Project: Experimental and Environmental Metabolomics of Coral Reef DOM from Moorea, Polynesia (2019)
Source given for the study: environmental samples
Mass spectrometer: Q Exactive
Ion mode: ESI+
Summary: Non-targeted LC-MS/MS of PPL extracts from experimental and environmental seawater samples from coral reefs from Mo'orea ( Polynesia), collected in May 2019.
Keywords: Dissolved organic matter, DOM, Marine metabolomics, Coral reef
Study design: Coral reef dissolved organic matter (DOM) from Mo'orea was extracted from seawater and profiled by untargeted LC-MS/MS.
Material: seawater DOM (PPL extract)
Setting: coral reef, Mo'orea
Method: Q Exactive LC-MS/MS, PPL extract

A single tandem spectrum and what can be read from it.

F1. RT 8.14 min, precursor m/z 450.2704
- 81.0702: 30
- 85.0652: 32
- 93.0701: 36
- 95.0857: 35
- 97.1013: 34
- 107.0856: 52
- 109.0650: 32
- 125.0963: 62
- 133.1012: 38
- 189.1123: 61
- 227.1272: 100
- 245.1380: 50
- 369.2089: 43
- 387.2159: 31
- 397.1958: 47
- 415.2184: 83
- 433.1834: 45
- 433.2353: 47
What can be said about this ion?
C21H40NO9+; most likely C21H36O9 as [M+NH4]+. No structure assigned. Confidence 0.90.
Peak assignments: 81.0702: C6H9+; 85.0652: C5H9O+; 93.0701: C7H9+; 95.0857: C7H11+; 97.1013: C7H13+; 107.0856: C8H11+; 109.0650: C7H9O+; 125.0963: C8H13O+; 133.1012: C10H13+; 189.1123: C9H17O4+; 227.1272: C12H19O4+; 245.1380: C12H21O5+
